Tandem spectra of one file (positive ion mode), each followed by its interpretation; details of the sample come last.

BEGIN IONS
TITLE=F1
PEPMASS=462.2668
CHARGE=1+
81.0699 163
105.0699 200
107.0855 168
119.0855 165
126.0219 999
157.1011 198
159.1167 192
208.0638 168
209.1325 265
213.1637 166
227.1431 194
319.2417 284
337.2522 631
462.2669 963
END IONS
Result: Level 3: related to the [M+H-2H2O]+ ion of Taurocholic acid, CC(CCC(=O)NCCS(=O)(=O)O)C1CCC2C3C(O)CC4CC(O)CCC4(C)C3CC(O)C12C, with -H2O (-18.0106 Da). Ion formula C26H40NO4S+. The scaffold is a hypothesis. RT = 2.6 min.
Annotated peaks: 81.0699 C6H9+ | 105.0699 C8H9+ | 107.0855 C8H11+ | 119.0855 C9H11+ | 126.0219 C2H8NO3S+ | 157.1011 C12H13+ | 159.1167 C12H15+ | 208.0638 C7H14NO4S+ | 209.1325 C16H17+ | 213.1637 C16H21+ | 319.2417 C24H31+ | 337.2522 C24H33O+ | 462.2669 precursor

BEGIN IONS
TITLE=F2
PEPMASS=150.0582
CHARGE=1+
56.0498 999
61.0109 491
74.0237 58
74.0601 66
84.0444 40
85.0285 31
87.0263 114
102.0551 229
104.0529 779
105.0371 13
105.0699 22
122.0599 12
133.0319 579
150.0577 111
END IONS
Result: Level 2: Methionine | C5H11NO2S | [M+H]+ | NC(CCSC)C(=O)O. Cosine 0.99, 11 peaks. RT = 2.7 min.
Annotated peaks: 56.0498 C3H6N+ | 61.0109 C2H5S+ | 74.0237 C2H4NO2+ | 74.0601 C3H8NO+ | 84.0444 C4H6NO+ | 85.0285 C4H5O2+ | 87.0263 C4H7S+ | 102.0551 C4H8NO2+ | 104.0529 C4H10NS+ | 105.0371 C4H9OS+ | 133.0319 C5H9O2S+ | 150.0577 precursor

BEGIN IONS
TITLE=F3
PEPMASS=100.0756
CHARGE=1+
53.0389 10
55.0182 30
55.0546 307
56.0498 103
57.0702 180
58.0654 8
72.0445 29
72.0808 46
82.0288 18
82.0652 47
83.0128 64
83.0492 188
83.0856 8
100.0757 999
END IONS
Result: Ion formula C5H10NO+; adduct and structure open. Estimated probability 1.00. RT = 2.7 min.
Annotated peaks: 55.0182 C3H3O+ | 55.0546 C4H7+ | 56.0498 C3H6N+ | 57.0702 C4H9+ | 72.0445 C3H6NO+ | 72.0808 C4H10N+ | 82.0652 C5H8N+ | 83.0492 C5H7O+ | 100.0757 precursor

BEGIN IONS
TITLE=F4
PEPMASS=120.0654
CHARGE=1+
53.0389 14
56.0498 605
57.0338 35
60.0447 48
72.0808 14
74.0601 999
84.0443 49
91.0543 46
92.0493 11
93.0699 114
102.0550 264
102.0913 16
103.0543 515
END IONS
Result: Likely formula C4H9NO3 ([M+H]+, ion C4H10NO3+). Estimated probability 0.97. RT = 2.8 min.
Annotated peaks: 56.0498 C3H6N+ | 60.0447 C2H6NO+ | 74.0601 C3H8NO+ | 84.0443 C4H6NO+ | 102.0550 C4H8NO2+

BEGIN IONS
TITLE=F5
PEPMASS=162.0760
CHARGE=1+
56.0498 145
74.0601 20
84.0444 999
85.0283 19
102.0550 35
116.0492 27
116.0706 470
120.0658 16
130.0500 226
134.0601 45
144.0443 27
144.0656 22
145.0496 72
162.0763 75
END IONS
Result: Glutamic acid gamma methyl ester, C6H11NO4, [M+H]+, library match (level 2). SMILES COC(=O)CCC(N)C(=O)O. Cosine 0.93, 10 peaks. RT = 2.8 min.
Annotated peaks: 56.0498 C3H6N+ | 84.0444 C4H6NO+ | 85.0283 C4H5O2+ | 102.0550 C4H8NO2+ | 116.0706 C5H10NO2+ | 130.0500 C5H8NO3+ | 144.0656 C6H10NO3+ | 145.0496 C6H9O4+ | 162.0763 precursor

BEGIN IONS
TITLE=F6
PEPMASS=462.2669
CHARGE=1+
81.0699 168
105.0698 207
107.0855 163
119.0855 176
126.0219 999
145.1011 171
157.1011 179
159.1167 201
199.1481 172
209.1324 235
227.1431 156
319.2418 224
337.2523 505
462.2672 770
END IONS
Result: Level 3: related to the [M+H-2H2O]+ ion of Taurocholic acid, CC(CCC(=O)NCCS(=O)(=O)O)C1CCC2C3C(O)CC4CC(O)CCC4(C)C3CC(O)C12C, with -H2O (-18.0106 Da). That gives C26H40NO4S+. RT = 2.8 min.
Annotated peaks: 81.0699 C6H9+ | 105.0698 C8H9+ | 107.0855 C8H11+ | 119.0855 C9H11+ | 126.0219 C2H8NO3S+ | 145.1011 C11H13+ | 157.1011 C12H13+ | 159.1167 C12H15+ | 199.1481 C15H19+ | 209.1324 C16H17+ | 319.2418 C24H31+ | 337.2523 C24H33O+ | 462.2672 precursor

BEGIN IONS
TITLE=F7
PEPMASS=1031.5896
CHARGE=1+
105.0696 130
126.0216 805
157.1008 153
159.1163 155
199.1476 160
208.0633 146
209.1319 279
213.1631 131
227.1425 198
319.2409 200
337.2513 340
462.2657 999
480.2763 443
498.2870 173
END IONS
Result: Ion formula C52H91N2O14S2+; adduct and structure open. Estimated probability 1.00. RT = 2.8 min.
Annotated peaks: 105.0696 C8H9+ | 126.0216 C2H8NO3S+ | 157.1008 C12H13+ | 159.1163 C12H15+ | 199.1476 C15H19+ | 208.0633 C7H14NO4S+ | 213.1631 C16H21+ | 227.1425 C16H19O+
Structure candidates for C26H45NO7S [2M+H]+, most likely first: Taurocholic acid, CC(CCC(=O)NCCS(=O)(=O)O)C1CCC2C3C(O)CC4CC(O)CCC4(C)C3CC(O)C12C 0.30 | not listed 0.70

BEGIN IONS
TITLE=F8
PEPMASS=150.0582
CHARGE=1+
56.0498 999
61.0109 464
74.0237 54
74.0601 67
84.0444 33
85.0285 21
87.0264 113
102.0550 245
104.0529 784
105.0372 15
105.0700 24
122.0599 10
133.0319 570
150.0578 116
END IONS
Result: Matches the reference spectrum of Methionine. Formula C5H11NO2S, ion [M+H]+, structure CSCCC(N)C(=O)O. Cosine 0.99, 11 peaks. RT = 2.9 min.
Annotated peaks: 56.0498 C3H6N+ | 61.0109 C2H5S+ | 74.0237 C2H4NO2+ | 74.0601 C3H8NO+ | 84.0444 C4H6NO+ | 85.0285 C4H5O2+ | 87.0264 C4H7S+ | 102.0550 C4H8NO2+ | 104.0529 C4H10NS+ | 105.0372 C4H9OS+ | 133.0319 C5H9O2S+ | 150.0578 precursor

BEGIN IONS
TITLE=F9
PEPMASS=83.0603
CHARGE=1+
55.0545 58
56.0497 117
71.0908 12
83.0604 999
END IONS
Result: Likely formula C4H6N2 ([M+H]+, ion C4H7N2+). Estimated probability 0.96. RT = 2.9 min.
Annotated peaks: 56.0497 C3H6N+ | 83.0604 precursor
Structure candidates for C4H6N2 [M+H]+, most likely first: Fomepizole, Cc1cn[nH]c1 0.31 | 1-Methylimidazole, Cn1ccnc1 0.06 | 4-methylimidazole, Cc1cnc[nH]1 0.05 | 3-(aziridin-1-yl)-2H-azirine, C1N=C1N1CC1 0.04 | not listed 0.54

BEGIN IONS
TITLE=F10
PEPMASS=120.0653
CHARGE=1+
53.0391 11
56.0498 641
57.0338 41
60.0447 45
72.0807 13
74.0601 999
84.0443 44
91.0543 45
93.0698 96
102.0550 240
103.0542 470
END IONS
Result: Likely formula C4H9NO3 ([M+H]+, ion C4H10NO3+). Estimated probability 0.97. RT = 2.9 min.
Annotated peaks: 56.0498 C3H6N+ | 57.0338 C3H5O+ | 60.0447 C2H6NO+ | 74.0601 C3H8NO+ | 84.0443 C4H6NO+ | 102.0550 C4H8NO2+

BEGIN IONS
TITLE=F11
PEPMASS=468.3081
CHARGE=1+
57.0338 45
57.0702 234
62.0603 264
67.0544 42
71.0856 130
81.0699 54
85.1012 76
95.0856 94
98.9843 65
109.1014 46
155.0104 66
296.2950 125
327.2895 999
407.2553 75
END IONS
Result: [M+H]+ of LPE 17:0, C22H46NO7P (rule-based lipid annotation). RT = 3.0 min.
Annotated peaks: 57.0338 C3H5O+ | 57.0702 C4H9+ | 62.0603 C2H8NO+ | 67.0544 C5H7+ | 71.0856 C5H11+ | 81.0699 C6H9+ | 85.1012 C6H13+ | 95.0856 C7H11+ | 98.9843 H4O4P+ | 109.1014 C8H13+ | 155.0104 C3H8O5P+ | 296.2950 C19H38NO+ | 327.2895 C20H39O3+ | 407.2553 C20H40O6P+

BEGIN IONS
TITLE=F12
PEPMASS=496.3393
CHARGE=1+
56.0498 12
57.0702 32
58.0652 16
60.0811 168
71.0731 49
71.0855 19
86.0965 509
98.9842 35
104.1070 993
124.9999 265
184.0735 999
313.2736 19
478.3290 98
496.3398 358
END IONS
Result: Fragments are those of a lysophosphatidylcholine. Mass fits LPC 16:0, C24H50NO7P, as [M+H]+. RT = 3.0 min.
Annotated peaks: 60.0811 C3H10N+ | 86.0965 C5H12N+ | 104.1070 C5H14NO+ | 124.9999 C2H6O4P+ | 184.0735 C5H15NO4P+ | 478.3290 C24H49NO6P+ | 496.3398 precursor

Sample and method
Source: Mus musculus
Instrument: Q Exactive
Time: 89 days post infection
Treatment: uninfected control
Setting: jejunum
Material: small intestine tissue
Distance from anus: 25 cm
Health: healthy
Method: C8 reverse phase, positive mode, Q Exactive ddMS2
Project: Mice GIMap Small-Intestine Positive
Accession: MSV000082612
